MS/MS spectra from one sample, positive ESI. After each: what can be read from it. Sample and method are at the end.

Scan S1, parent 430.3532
#1 (81.0705 852) <C6H9+>
#2 (95.0863 1177) <C7H11+>
#3 (97.1026 359)
#4 (107.0878 547)
#5 (109.1027 480) <C8H13+>
#6 (123.1176 698) <C9H15+>
#7 (135.1162 586)
#8 (137.1343 426) <C10H17+>
#9 (151.1507 411)
#10 (222.2245 567)
#11 (224.2410 432)
#12 (238.2532 1471)
#13 (239.2614 552)
#14 (240.2367 880)
#15 (275.2727 815)
#16 (280.2671 1725) <C18H34NO+>
#17 (282.2428 804)
#18 (283.2478 418)
#19 (292.3015 9487) <C20H38N+>
#20 (293.3047 2457)
#21 (308.2975 1370) <C20H38NO+>
#22 (308.3333 2034) <C21H42N+>
#23 (309.3000 677)
#24 (310.3131 10000) <C20H40NO+>
#25 (311.3139 1956)
#26 (324.3268 962) <C21H42NO+>
#27 (334.3129 5225) <C22H40NO+ (loss of C2H8O4)>
#28 (335.3158 1118)
#29 (350.3064 463) <C22H40NO2+ (loss of C2H8O3)>
#30 (352.3237 3621) <C22H42NO2+ (loss of C2H6O3)>
#31 (353.3261 1079)
#32 (366.3396 701) <C23H44NO2+ (loss of CH2O2 + H2O)>
#33 (368.3209 450)
#34 (370.3334 2961) <C22H44NO3+ (loss of C2H4O2)>
#35 (371.3317 506)
#36 (412.3436 1598) <C24H46NO4+ (loss of H2O)>
-> The ion is C24H48NO5+. RT = 289 s

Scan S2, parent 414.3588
#1 (83.0867 343)
#2 (93.0716 383)
#3 (95.0866 956) <C7H11+>
#4 (97.1022 413) <C7H13+>
#5 (107.0872 522) <C8H11+>
#6 (109.0647 335)
#7 (109.1022 974) <C8H13+>
#8 (113.0622 439)
#9 (121.0663 849) <C8H9O+>
#10 (121.1020 703) <C9H13+>
#11 (123.0813 519) <C8H11O+>
#12 (123.1184 833) <C9H15+>
#13 (135.0805 428) <C9H11O+>
#14 (139.0731 455)
#15 (149.0978 474) <C10H13O+>
#16 (149.1322 415)
#17 (163.1494 394)
#18 (209.0797 357)
#19 (253.1989 447)
#20 (255.1206 405)
#21 (271.2061 367)
#22 (292.3032 1890) <C20H38N+>
#23 (294.3185 418) <C20H40N+>
#24 (308.3326 1155) <C21H42N+>
#25 (318.3149 1373)
#26 (319.3037 1057)
#27 (334.3113 453) <C22H40NO+ (loss of C2H8O3)>
#28 (336.3276 10000) <C22H42NO+ (loss of C2H6O3)>
#29 (337.3304 1927)
#30 (338.3412 1035)
#31 (354.3380 7202) <C22H44NO2+ (loss of C2H4O2)>
#32 (355.3381 1711)
#33 (378.3363 652)
#34 (396.3484 6196) <C24H46NO3+ (loss of H2O)>
#35 (397.3502 1190)
#36 (400.2710 341)
-> The ion is C24H48NO4+. RT = 317 s

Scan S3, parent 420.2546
#1 (121.1022 392)
#2 (123.0811 300)
#3 (130.0659 6890) <C9H8N+>
#4 (131.0711 515)
#5 (133.1017 480) <C10H13+>
#6 (144.0818 2258) <C10H10N+>
#7 (147.1173 290)
#8 (151.0756 1353) <C9H11O2+>
#9 (158.0976 960) <C11H12N+>
#10 (167.0719 368)
#11 (168.0808 927)
#12 (170.0971 1332) <C12H12N+>
#13 (182.0976 10000) <C13H12N+>
#14 (183.1005 1346)
#15 (184.1133 900) <C13H14N+>
#16 (194.0984 613) <C14H12N+>
#17 (195.1046 399)
#18 (196.1132 1925) <C14H14N+>
#19 (208.1135 331)
#20 (209.1186 335)
#21 (210.1276 449)
#22 (222.1266 379)
#23 (236.1446 432) <C17H18N+>
#24 (250.1616 523) <C18H20N+>
#25 (260.1460 362)
#26 (262.1624 385)
#27 (276.1743 309)
#28 (285.1821 310)
#29 (288.1747 571)
#30 (302.1907 450)
#31 (330.1863 917) <C23H24NO+ (loss of C4H10O2)>
#32 (332.2015 373)
#33 (362.2104 303)
#34 (402.2445 4958) <C27H32NO2+ (loss of H2O)>
#35 (403.2472 1460)
#36 (404.2205 346)
-> Ion C27H34NO3+, likely [M+H]+ of C27H33NO3; structure open. RT = 326 s.
Possible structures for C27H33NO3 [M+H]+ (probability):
- 13-Desoxypaxilline, CC(C)(O)C1OC2CCC3(C)C(CCC4Cc5c([nH]c6ccccc56)C43C)C2=CC1=O: 0.17
- CC(C)C1OC2CCC3(C)C(O)(CCC4Cc5c([nH]c6ccccc56)C43C)C2=CC1=O (in silico): 0.04
- other: 0.79

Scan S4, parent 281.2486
#1 (67.0562 1853)
#2 (69.0716 2502)
#3 (79.0557 2354) <C6H7+>
#4 (81.0708 8462) <C6H9+>
#5 (83.0869 4089) <C6H11+>
#6 (85.0658 1338) <C5H9O+>
#7 (91.0555 3013) <C7H7+>
#8 (93.0721 5654)
#9 (95.0867 10000) <C7H11+>
#10 (96.0908 1254)
#11 (97.0669 2009)
#12 (97.1017 3535) <C7H13+>
#13 (105.0707 3440) <C8H9+>
#14 (107.0863 4729) <C8H11+>
#15 (109.0667 1986)
#16 (109.1030 7354)
#17 (111.0804 1188) <C7H11O+>
#18 (119.0867 5220) <C9H11+>
#19 (121.1021 4878) <C9H13+>
#20 (123.0820 2869) <C8H11O+>
#21 (123.1202 1382)
#22 (133.1024 5459) <C10H13+>
#23 (135.1163 3391)
#24 (137.0961 3125)
#25 (139.1145 1426)
#26 (147.1181 6011) <C11H15+>
#27 (149.1331 3579) <C11H17+>
#28 (161.1339 2798)
#29 (175.1490 1809)
#30 (189.1669 1765)
#31 (223.0994 1177)
#32 (225.1004 1382)
#33 (241.0872 2231)
#34 (245.2277 1243) <C18H29+ (loss of 2 H2O)>
#35 (263.2387 1204) <C18H31O+ (loss of H2O)>
#36 (279.1213 1731)
-> The ion is C18H33O2+. Class: Fatty Acyls. RT = 363 s

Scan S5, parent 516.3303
#1 (121.0662 136) <C8H9O+>
#2 (123.0434 295)
#3 (137.0596 306)
#4 (147.1160 125)
#5 (174.1290 284) <C12H16N+>
#6 (175.1138 449) <C12H15O+>
#7 (181.0844 182) <C8H14NaO3+>
#8 (193.0856 154) <C9H14NaO3+>
#9 (193.1230 143) <C12H17O2+>
#10 (202.1241 1809) <C13H16NO+>
#11 (203.1269 249)
#12 (220.1340 619) <C13H18NO2+>
#13 (221.1222 208)
#14 (230.1196 788) <C14H16NO2+>
#15 (237.1134 115)
#16 (248.1299 2893) <C14H18NO3+>
#17 (249.1304 345)
#18 (255.1235 244)
#19 (257.2507 239) <C16H33O2+>
#20 (261.1119 209) <C13H18NaO4+>
#21 (266.1395 2203)
#22 (267.1433 353)
#23 (288.1214 106)
#24 (317.1747 174) <C17H26NaO4+>
#25 (322.2030 139)
#26 (344.1844 1523) <C18H27NNaO4+>
#27 (345.1891 250)
#28 (400.2453 196)
#29 (401.2451 119)
#30 (404.2053 1631) <C20H31NNaO6+>
#31 (405.2130 394)
#32 (456.3089 2383)
#33 (457.3132 827)
#34 (458.3177 126)
#35 (460.2684 113)
#36 (516.3306 10000) <C28H47NNaO6+ (precursor)>
-> Ion C28H47NNaO6+, likely [M+Na]+ of C28H47NO6; structure open. RT = 375 s

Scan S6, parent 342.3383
#1 (69.0714 409)
#2 (71.0872 161)
#3 (76.0746 150)
#4 (83.0866 823) <C6H11+>
#5 (85.1026 258)
#6 (97.0659 150)
#7 (97.1022 1240) <C7H13+>
#8 (109.1012 196)
#9 (111.1186 299)
#10 (121.1039 162)
#11 (123.0434 110)
#12 (123.0803 192)
#13 (123.1176 115)
#14 (125.0193 142)
#15 (125.1329 175)
#16 (139.0748 176)
#17 (145.1029 124)
#18 (159.1206 145)
#19 (169.0861 113)
#20 (179.1055 163)
#21 (180.1094 103)
#22 (183.0649 306)
#23 (191.0729 144)
#24 (193.0828 188)
#25 (197.0755 160)
#26 (209.0796 866)
#27 (235.1292 118)
#28 (240.2358 230)
#29 (255.1248 193)
#30 (296.3324 10000) <C20H42N+ (loss of CH2O2)>
#31 (297.3353 1958)
#32 (298.3404 415)
#33 (308.2999 132)
#34 (324.3278 1075) <C21H42NO+ (loss of H2O)>
#35 (324.3671 246)
#36 (325.3308 336)
-> Ion C21H44NO2+, likely [M+H]+ of C21H43NO2; structure open. Class: Carboxylic acids and derivatives. RT = 376 s.
Possible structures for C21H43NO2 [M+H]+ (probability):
- 2-aminohenicosanoic acid, CCCCCCCCCCCCCCCCCCCC(N)C(=O)O: 0.21
- other: 0.79

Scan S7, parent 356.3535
#1 (97.0640 316)
#2 (107.0861 1077) <C8H11+>
#3 (109.0651 743) <C7H9O+>
#4 (109.0989 370)
#5 (111.1170 370)
#6 (113.0566 281)
#7 (117.0725 306)
#8 (121.1060 288)
#9 (122.0649 231)
#10 (123.0439 892)
#11 (123.0812 747) <C8H11O+>
#12 (131.0861 341)
#13 (137.0979 757) <C9H13O+>
#14 (139.0779 238)
#15 (153.0914 341)
#16 (155.0684 480)
#17 (163.0759 430)
#18 (165.0545 306)
#19 (167.0730 235)
#20 (173.1322 420)
#21 (181.0829 260)
#22 (183.0644 299)
#23 (209.0781 989)
#24 (221.1059 356)
#25 (223.0952 558)
#26 (267.1217 786)
#27 (281.0999 313)
#28 (295.2138 235)
#29 (296.3328 10000) <C20H42N+ (loss of C2H4O2)>
#30 (297.3347 3196)
#31 (338.3358 530)
#32 (339.3565 345)
#33 (354.3238 288)
-> The ion is C22H46NO2+. RT = 379 s

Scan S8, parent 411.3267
#1 (83.0875 183)
#2 (95.0886 199)
#3 (107.0869 329)
#4 (109.1023 263)
#5 (121.1034 296)
#6 (123.0446 255)
#7 (135.1186 187)
#8 (145.1012 584)
#9 (147.0817 291)
#10 (149.0968 218)
#11 (158.0747 308)
#12 (161.0967 249)
#13 (173.0970 10000) <C12H13O+>
#14 (174.1003 1415)
#15 (175.1127 1996) <C12H15O+>
#16 (176.1193 178)
#17 (187.1125 420) <C13H15O+>
#18 (189.1295 209)
#19 (191.1079 8682) <C12H15O2+>
#20 (192.1112 1334)
#21 (199.1123 240)
#22 (201.1267 277)
#23 (209.0791 351)
#24 (213.1272 685)
#25 (215.1451 588) <C15H19O+>
#26 (223.0946 236)
#27 (227.1434 224)
#28 (229.1628 179)
#29 (231.1395 268)
#30 (237.1113 356)
#31 (241.1627 254)
#32 (267.1761 186)
#33 (323.2361 260)
#34 (393.3176 1499) <C28H41O+ (loss of H2O)>
#35 (394.3198 441)
#36 (411.3273 705) <C28H43O2+ (precursor)>
-> The ion is C28H43O2+. Class: Steroids and steroid derivatives. RT = 380 s

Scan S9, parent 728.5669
#1 (96.0817 193)
#2 (97.1021 146)
#3 (105.0704 137)
#4 (121.1018 141)
#5 (133.1018 194)
#6 (135.1176 250)
#7 (147.1183 308)
#8 (161.1335 144)
#9 (219.2120 130)
#10 (247.2436 370)
#11 (254.2477 191)
#12 (259.2440 1560) <C19H31+>
#13 (260.2460 271)
#14 (264.2698 267)
#15 (272.2600 1589) <C16H34NO2+>
#16 (273.2625 289)
#17 (276.2700 10000) <C19H34N+>
#18 (277.2730 1879)
#19 (278.2761 199)
#20 (294.2806 959) <C19H36NO+>
#21 (295.2817 185)
#22 (310.2760 244)
#23 (338.3068 473) <C21H40NO2+>
#24 (350.3080 370)
#25 (368.3184 1249) <C22H42NO3+>
#26 (369.3216 365)
#27 (518.4932 281)
#28 (530.4943 2539)
#29 (531.4993 950)
#30 (532.5065 747)
#31 (533.5131 214)
#32 (548.5050 1567) <C35H66NO3+>
#33 (549.5092 665)
#34 (550.5146 134)
#35 (710.5563 750)
#36 (711.5615 362)
-> Lipid HexCer 35:2;O3 (C41H77NO9, [M+H]+); chains and positions are not fixed. RT = 429 s

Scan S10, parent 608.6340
#1 (121.0634 252)
#2 (123.0430 562)
#3 (137.0585 373)
#4 (177.0877 181)
#5 (181.0859 307)
#6 (183.0661 179)
#7 (193.0856 184)
#8 (195.1017 303)
#9 (197.0788 326)
#10 (209.0786 199)
#11 (211.0963 225)
#12 (223.0968 191)
#13 (235.1326 214)
#14 (237.1119 271)
#15 (249.1091 183)
#16 (251.1254 186)
#17 (253.1040 168)
#18 (255.1190 159)
#19 (265.1054 159)
#20 (277.1422 224)
#21 (293.1367 281)
#22 (293.1732 192)
#23 (294.3190 265)
#24 (295.1535 311)
#25 (307.1527 218)
#26 (311.1427 163)
#27 (312.3276 1188) <C20H42NO+>
#28 (323.1465 252)
#29 (338.3443 626) <C22H44NO+>
#30 (363.1760 159)
#31 (588.6068 375)
#32 (590.6251 10000) <C40H80NO+ (loss of H2O)>
#33 (591.6279 4172)
#34 (592.6277 723)
#35 (605.4243 372)
#36 (606.4272 298)
-> Ion C40H82NO2+, likely [M+H]+ of C40H81NO2; structure open. RT = 543 s

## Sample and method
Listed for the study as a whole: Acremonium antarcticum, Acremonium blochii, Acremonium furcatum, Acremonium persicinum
Acquired on: impact HD
Preparation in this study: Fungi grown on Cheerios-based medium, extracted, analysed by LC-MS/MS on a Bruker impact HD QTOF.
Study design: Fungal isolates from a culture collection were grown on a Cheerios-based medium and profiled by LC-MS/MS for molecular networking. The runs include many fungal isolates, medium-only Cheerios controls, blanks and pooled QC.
Method: LC-MS/MS, Bruker impact HD
Medium: Cheerios-based medium
Dataset: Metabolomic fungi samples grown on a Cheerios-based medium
